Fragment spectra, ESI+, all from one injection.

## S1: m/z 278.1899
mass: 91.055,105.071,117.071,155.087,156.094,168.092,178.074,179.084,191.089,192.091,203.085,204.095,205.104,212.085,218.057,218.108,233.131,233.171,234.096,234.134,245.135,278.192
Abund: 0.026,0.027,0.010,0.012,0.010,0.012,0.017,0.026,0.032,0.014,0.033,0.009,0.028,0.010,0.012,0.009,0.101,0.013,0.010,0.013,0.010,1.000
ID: Ion formula C20H24N+; adduct and structure open. Estimated probability 0.99. RT = 4.1 min.
Fragment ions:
- 278.192 precursor
- 233.131 C18H17+ (C2H7N lost)
- 179.084 C14H11+ (C6H13N lost)
- 155.087 C12H11+
- 117.071 C9H9+
- 105.071 C8H9+
- 91.055 C7H7+

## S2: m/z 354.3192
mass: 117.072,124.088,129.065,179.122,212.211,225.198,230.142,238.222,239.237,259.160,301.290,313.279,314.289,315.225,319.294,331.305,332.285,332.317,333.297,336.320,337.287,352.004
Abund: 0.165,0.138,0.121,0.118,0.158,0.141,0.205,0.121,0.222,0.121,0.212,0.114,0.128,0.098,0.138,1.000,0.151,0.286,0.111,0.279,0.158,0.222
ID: Not annotated. RT = 7.4 min

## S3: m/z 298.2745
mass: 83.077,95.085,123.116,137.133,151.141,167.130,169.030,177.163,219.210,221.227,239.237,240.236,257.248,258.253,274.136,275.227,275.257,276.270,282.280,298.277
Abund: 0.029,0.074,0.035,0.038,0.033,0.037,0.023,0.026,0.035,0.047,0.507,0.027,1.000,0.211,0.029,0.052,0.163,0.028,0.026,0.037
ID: Ion formula C18H36NO2+; adduct and structure open. Estimated probability 0.95. RT = 7.6 min.
Fragment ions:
- 257.248 C16H33O2+ (C2H3N lost)
- 239.237 C16H31O+ (C2H5NO lost)
- 221.227 C16H29+ (C2H7NO2 lost)
- 95.085 C7H11+

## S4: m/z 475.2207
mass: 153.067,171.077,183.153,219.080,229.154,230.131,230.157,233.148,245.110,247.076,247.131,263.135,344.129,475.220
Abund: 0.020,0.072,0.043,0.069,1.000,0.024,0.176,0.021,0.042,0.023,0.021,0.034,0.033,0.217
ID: Ion C20H35N4O7S+, likely [M+H]+ of C20H34N4O7S; structure open. Estimated probability 0.95. RT = 2.6 min.
Fragment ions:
- 475.220 precursor
- 229.154 C11H21N2O3+
- 171.077 C7H11N2O3+
Ranked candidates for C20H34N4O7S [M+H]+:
- CCC(C)C(NC(=O)C1CCCN1C(=O)C(CCSC)NC(=O)C(N)CC(=O)O)C(=O)O (in silico) 0.12
- CSCCC(NC(=O)C(N)CC(=O)O)C(=O)N1CCCC1C(=O)NC(CC(C)C)C(=O)O (in silico) 0.04
- not listed 0.84

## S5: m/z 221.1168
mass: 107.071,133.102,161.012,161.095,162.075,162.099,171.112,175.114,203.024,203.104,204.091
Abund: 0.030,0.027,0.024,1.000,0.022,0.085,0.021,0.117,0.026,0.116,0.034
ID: Ion formula C13H17O3+; adduct and structure open. Estimated probability 1.00. RT = 6.1 min.
Fragment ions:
- 203.104 C13H15O2+ (H2O lost)
- 161.095 C11H13O+ (C2H4O2 lost)

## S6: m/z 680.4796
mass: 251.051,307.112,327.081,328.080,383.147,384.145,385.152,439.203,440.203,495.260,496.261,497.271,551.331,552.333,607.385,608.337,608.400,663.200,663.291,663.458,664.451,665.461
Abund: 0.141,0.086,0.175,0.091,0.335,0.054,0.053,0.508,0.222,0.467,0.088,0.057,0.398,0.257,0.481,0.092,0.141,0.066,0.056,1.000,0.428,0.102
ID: Ion formula C42H67NO4P+; adduct and structure open. Likely class: Organic phosphoric acids and derivatives. Estimated probability 0.94. RT = 9.0 min.
Fragment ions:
- 664.451 C41H63NO4P+ (CH4 lost)
- 663.458 C42H64O4P+ (NH3 lost)
- 607.385 C38H56O4P+ (C4H11N lost)
- 551.331 C34H48O4P+
- 495.260 C30H40O4P+
- 439.203 C26H32O4P+

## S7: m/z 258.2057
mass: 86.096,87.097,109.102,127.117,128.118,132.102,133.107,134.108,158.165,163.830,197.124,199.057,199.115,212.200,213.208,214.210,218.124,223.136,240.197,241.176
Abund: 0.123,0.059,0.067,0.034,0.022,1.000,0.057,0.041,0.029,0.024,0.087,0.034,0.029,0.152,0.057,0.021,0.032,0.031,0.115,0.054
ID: Ion C14H28NO3+, likely [M+H]+ of C14H27NO3; structure open. Likely class: Carboxylic acids and derivatives. Estimated probability 0.94. RT = 5.0 min.
Fragment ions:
- 240.197 C14H26NO2+ (H2O lost)
- 212.200 C13H26NO+ (CH2O2 lost)
- 132.102 C6H14NO2+
- 109.102 C8H13+
- 86.096 C5H12N+
Ranked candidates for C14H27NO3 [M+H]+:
- Leu-C8:0, CCCCCCCC(=O)NC(CC(C)C)C(=O)O 0.14
- 3-methyl-2-(octanoylamino)pentanoic acid, CCCCCCCC(=O)NC(C(=O)O)C(C)CC (in silico) 0.06
- not listed 0.80

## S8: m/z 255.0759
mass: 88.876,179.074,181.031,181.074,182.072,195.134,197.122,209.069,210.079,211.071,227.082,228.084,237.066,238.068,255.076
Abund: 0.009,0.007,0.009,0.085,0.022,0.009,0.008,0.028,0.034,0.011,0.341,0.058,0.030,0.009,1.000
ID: Ion C14H11N2O3+, likely [M+H]+ of C14H10N2O3; structure open. Estimated probability 0.97. RT = 4.0 min.
Fragment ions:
- 255.076 precursor
- 237.066 C14H9N2O2+ (H2O lost)
- 227.082 C13H11N2O2+ (CO lost)
- 209.069 C13H9N2O+ (CH2O2 lost)
- 181.074 C12H9N2+ (C2H2O3 lost)
Ranked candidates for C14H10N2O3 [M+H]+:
- 9H-Pyrido(3,4-b)indole-3-carboxylic acid, 1-acetyl-, CC(=O)c1nc(C(=O)O)cc2c1[nH]c1ccccc12 0.15
- O=C(O)c1cc2c([nH]c3ccccc32)c(C=CO)n1 (in silico) 0.10
- not listed 0.75

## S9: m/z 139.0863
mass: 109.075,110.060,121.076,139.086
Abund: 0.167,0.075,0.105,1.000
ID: Ion C7H11N2O+, likely [M+H]+ of C7H10N2O; structure open. Estimated probability 0.95. RT = 4.0 min.
Fragment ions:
- 139.086 precursor
- 121.076 C7H9N2+ (H2O lost)
- 110.060 C6H8NO+ (CH3N lost)
- 109.075 C6H9N2+ (CH2O lost)
Ranked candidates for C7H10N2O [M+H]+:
- [(6-methyl-2-pyridinyl)amino]methanol, Cc1cccc(NCO)n1 0.14
- [(2-methyl-3-pyridinyl)amino]methanol, Cc1ncccc1NCO 0.03
- not listed 0.83

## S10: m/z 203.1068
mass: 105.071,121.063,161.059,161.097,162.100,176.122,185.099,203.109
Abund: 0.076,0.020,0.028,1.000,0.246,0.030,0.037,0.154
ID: Ion formula C13H15O2+; adduct and structure open. Estimated probability 0.98. RT = 6.1 min.
Fragment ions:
- 161.097 C11H13O+ (C2H2O lost)
- 105.071 C8H9+ (C5H6O2 lost)

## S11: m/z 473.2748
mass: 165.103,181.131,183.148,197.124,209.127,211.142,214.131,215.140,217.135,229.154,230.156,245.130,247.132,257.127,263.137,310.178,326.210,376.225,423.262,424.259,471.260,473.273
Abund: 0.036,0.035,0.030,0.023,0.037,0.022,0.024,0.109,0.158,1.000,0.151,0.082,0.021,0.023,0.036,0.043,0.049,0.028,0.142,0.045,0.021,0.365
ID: Ion C25H37N4O5+, likely [M+H]+ of C25H36N4O5; structure open. Likely class: Polypeptides. Estimated probability 0.97. RT = 3.3 min.
Fragment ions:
- 473.273 precursor
- 423.262 C21H35N4O5+ (C4H2 lost)
- 229.154 C11H21N2O3+
- 217.135 C13H17N2O+
- 215.140 C10H19N2O3+
Ranked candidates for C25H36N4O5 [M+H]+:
- CCC(C)C(NC(=O)C1CCCN1C(=O)C(Cc1ccccc1)NC(=O)C1CCCN1)C(=O)O (in silico) 0.06
- CC(C)CC(NC(=O)C1CCCN1C(=O)C(Cc1ccccc1)NC(=O)C1CCCN1)C(=O)O (in silico) 0.03
- CCC(C)C(NC(=O)C1CCCN1C(=O)C1CCCN1C(=O)C(N)Cc1ccccc1)C(=O)O (in silico) 0.03
- not listed 0.88

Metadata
Organism: Staphylococcus intermedius
Instrument: maXis
Study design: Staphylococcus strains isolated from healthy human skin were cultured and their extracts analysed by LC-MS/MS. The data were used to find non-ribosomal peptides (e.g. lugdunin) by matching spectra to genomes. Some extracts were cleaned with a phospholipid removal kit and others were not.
Setting: healthy human skin isolate
Extract: methanol
Medium: Tryptic Soy Broth
Material: bacterial culture supernatant extract
Dataset: Staphylococcus healthy skin isolates
MassIVE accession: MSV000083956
